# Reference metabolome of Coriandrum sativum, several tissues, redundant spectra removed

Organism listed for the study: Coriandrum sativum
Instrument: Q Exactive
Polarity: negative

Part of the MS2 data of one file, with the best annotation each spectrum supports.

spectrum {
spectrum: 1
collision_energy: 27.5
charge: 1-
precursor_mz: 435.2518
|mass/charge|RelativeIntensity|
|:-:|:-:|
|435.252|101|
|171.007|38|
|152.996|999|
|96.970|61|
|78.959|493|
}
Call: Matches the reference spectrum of LPA 18:1: C21H41O7P, ion [M-H]-. Belongs to lysophosphatidic acid.
Peak formulas, by exact mass: m/z 78.959 O3P-; m/z 96.970 H2O4P-; m/z 152.996 C3H6O5P-; m/z 171.007 C3H8O6P-; m/z 435.252 C21H40O7P- precursor

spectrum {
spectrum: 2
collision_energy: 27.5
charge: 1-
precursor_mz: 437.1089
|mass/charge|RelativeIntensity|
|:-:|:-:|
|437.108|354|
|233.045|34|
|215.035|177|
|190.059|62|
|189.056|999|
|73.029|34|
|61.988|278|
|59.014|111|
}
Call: Composition C20H21O11-; not identified further. Estimated probability 1.00.
Peak formulas, by exact mass: m/z 59.014 C2H3O2-; m/z 189.056 C11H9O3-; m/z 215.035 C12H7O4-; m/z 437.108 C20H21O11- precursor

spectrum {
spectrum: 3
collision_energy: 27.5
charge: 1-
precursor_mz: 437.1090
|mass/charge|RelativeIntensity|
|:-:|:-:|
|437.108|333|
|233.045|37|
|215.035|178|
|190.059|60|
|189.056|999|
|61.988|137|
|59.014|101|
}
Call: Composition C20H21O11-; not identified further. Estimated probability 1.00.
Peak formulas, by exact mass: m/z 59.014 C2H3O2-; m/z 189.056 C11H9O3-; m/z 215.035 C12H7O4-; m/z 437.108 C20H21O11- precursor

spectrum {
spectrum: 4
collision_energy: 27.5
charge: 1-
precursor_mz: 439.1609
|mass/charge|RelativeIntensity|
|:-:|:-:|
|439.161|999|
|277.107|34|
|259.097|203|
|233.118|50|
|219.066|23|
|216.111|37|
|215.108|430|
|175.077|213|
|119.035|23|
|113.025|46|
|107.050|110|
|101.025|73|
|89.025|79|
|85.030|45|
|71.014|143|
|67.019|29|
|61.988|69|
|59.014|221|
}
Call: Composition C21H27O10-; not identified further. Estimated probability 0.98.
Peak formulas, by exact mass: m/z 59.014 C2H3O2-; m/z 67.019 C4H3O-; m/z 71.014 C3H3O2-; m/z 85.030 C4H5O2-; m/z 89.025 C3H5O3-; m/z 101.025 C4H5O3-; m/z 107.050 C7H7O-; m/z 113.025 C5H5O3-; m/z 119.035 C4H7O4-; m/z 175.077 C11H11O2-; m/z 215.108 C14H15O2-; m/z 219.066 C12H11O4-; m/z 233.118 C14H17O3-; m/z 259.097 C15H15O4-; m/z 277.107 C15H17O5-; m/z 439.161 C21H27O10- precursor

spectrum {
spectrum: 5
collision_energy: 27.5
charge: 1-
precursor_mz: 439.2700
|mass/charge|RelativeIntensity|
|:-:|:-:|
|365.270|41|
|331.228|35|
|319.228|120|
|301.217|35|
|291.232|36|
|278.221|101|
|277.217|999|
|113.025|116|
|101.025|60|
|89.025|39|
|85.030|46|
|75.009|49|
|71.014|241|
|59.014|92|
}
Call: Ion C24H39O7-, likely [M-H]- of C24H40O7; structure open. Estimated probability 0.97.
Peak formulas, by exact mass: m/z 59.014 C2H3O2-; m/z 71.014 C3H3O2-; m/z 75.009 C2H3O3-; m/z 85.030 C4H5O2-; m/z 101.025 C4H5O3-; m/z 113.025 C5H5O3-; m/z 277.217 C18H29O2-; m/z 319.228 C20H31O3-; m/z 365.270 C22H37O4-

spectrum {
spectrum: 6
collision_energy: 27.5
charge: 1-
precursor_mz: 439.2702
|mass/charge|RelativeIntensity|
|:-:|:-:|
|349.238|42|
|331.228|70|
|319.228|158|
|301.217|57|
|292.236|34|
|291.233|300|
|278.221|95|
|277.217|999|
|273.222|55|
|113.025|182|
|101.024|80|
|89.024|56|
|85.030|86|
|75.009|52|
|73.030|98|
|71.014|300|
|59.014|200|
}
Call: Ion C24H39O7-, likely [M-H]- of C24H40O7; structure open. Estimated probability 0.97.
Peak formulas, by exact mass: m/z 59.014 C2H3O2-; m/z 71.014 C3H3O2-; m/z 73.030 C3H5O2-; m/z 75.009 C2H3O3-; m/z 85.030 C4H5O2-; m/z 89.024 C3H5O3-; m/z 101.024 C4H5O3-; m/z 113.025 C5H5O3-; m/z 273.222 C19H29O-; m/z 277.217 C18H29O2-; m/z 291.233 C19H31O2-; m/z 301.217 C20H29O2-; m/z 319.228 C20H31O3-; m/z 331.228 C21H31O3-; m/z 349.238 C21H33O4-

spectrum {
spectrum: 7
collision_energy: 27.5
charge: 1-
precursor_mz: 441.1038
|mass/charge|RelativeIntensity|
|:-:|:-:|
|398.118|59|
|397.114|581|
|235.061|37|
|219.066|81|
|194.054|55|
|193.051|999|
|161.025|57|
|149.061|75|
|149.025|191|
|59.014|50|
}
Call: Ion C19H21O12-, likely [M-H]- of C19H22O12; structure open. Estimated probability 0.96.
Peak formulas, by exact mass: m/z 59.014 C2H3O2-; m/z 149.025 C8H5O3-; m/z 149.061 C9H9O2-; m/z 161.025 C9H5O3-; m/z 193.051 C10H9O4-; m/z 219.066 C12H11O4-; m/z 397.114 C18H21O10-

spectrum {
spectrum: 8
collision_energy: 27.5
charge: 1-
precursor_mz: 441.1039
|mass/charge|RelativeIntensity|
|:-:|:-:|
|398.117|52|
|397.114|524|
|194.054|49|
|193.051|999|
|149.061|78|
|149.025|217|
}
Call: Ion C19H21O12-, likely [M-H]- of C19H22O12; structure open. Estimated probability 0.96.
Peak formulas, by exact mass: m/z 149.025 C8H5O3-; m/z 149.061 C9H9O2-; m/z 193.051 C10H9O4-; m/z 397.114 C18H21O10-

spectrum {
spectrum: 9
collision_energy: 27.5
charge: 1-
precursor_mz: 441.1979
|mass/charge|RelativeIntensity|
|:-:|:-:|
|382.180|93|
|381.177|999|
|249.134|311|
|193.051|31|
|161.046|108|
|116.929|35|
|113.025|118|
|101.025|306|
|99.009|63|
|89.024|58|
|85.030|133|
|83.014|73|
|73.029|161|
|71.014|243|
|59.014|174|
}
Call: Ion C18H33O12-, likely [M+CH3COO]- of C16H30O10; structure open. Estimated probability 0.90.
Ranked candidates for C16H30O10 [M+CH3COO]-: CC(C)COC1OC(COC2OC(C)C(O)C(O)C2O)C(O)C(O)C1O (in silico): 0.09; CC1OC(OCC2OC(OC(C)(C)C)C(O)C(O)C2O)C(O)C(O)C1O: 0.03; CCC(C)OC1OC(COC2OC(C)C(O)C(O)C2O)C(O)C(O)C1O (in silico): 0.03; other: 0.85
Peak formulas, by exact mass: m/z 59.014 C2H3O2-; m/z 71.014 C3H3O2-; m/z 73.029 C3H5O2-; m/z 83.014 C4H3O2-; m/z 85.030 C4H5O2-; m/z 89.024 C3H5O3-; m/z 99.009 C4H3O3-; m/z 101.025 C4H5O3-; m/z 113.025 C5H5O3-; m/z 161.046 C6H9O5-; m/z 249.134 C11H21O6-; m/z 381.177 C16H29O10-

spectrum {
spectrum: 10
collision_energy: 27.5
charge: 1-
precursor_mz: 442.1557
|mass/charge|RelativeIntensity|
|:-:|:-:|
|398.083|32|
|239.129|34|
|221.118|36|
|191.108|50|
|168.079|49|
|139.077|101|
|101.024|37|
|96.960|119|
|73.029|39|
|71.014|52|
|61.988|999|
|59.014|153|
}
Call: The ion is best explained as C16H28NO13-.
Peak formulas, by exact mass: m/z 59.014 C2H3O2-; m/z 71.014 C3H3O2-; m/z 139.077 C8H11O2-; m/z 191.108 C12H15O2-

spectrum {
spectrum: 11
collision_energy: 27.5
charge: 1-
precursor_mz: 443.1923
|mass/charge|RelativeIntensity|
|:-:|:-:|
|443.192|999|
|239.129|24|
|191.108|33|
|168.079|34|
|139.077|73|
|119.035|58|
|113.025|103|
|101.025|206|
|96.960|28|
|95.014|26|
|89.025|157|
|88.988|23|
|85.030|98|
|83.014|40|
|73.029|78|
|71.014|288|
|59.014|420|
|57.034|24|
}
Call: Ion C21H31O10-, likely [M-H]- of C21H32O10; structure open. Class: Prenol lipids. Estimated probability 0.97.
Ranked candidates for C21H32O10 [M-H]-: dihydrophaseic acid 4-O-glucoside, CC(C=CC1(O)C2(C)COC1(C)CC(OC1OC(CO)C(O)C(O)C1O)C2)=CC(=O)O: 0.16; other: 0.84
Peak formulas, by exact mass: m/z 57.034 C3H5O-; m/z 59.014 C2H3O2-; m/z 71.014 C3H3O2-; m/z 73.029 C3H5O2-; m/z 83.014 C4H3O2-; m/z 85.030 C4H5O2-; m/z 88.988 C2HO4-; m/z 89.025 C3H5O3-; m/z 95.014 C5H3O2-; m/z 101.025 C4H5O3-; m/z 113.025 C5H5O3-; m/z 119.035 C4H7O4-; m/z 139.077 C8H11O2-; m/z 191.108 C12H15O2-; m/z 239.129 C13H19O4-; m/z 443.192 C21H31O10- precursor

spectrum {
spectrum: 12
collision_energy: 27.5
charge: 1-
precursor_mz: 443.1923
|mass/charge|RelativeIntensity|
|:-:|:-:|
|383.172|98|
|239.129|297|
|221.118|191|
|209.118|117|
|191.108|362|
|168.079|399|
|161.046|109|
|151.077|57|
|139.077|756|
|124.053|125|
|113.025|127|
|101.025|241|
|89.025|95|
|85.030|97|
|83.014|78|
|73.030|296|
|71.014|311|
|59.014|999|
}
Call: Ion C21H31O10-, likely [M-H]- of C21H32O10; structure open. Class: Fatty Acyls. Estimated probability 0.99.
Peak formulas, by exact mass: m/z 59.014 C2H3O2-; m/z 71.014 C3H3O2-; m/z 73.030 C3H5O2-; m/z 83.014 C4H3O2-; m/z 85.030 C4H5O2-; m/z 89.025 C3H5O3-; m/z 101.025 C4H5O3-; m/z 113.025 C5H5O3-; m/z 124.053 C7H8O2-•; m/z 139.077 C8H11O2-; m/z 151.077 C9H11O2-; m/z 161.046 C6H9O5-; m/z 168.079 C9H12O3-•; m/z 191.108 C12H15O2-; m/z 209.118 C12H17O3-; m/z 221.118 C13H17O3-; m/z 239.129 C13H19O4-; m/z 383.172 C19H27O8-
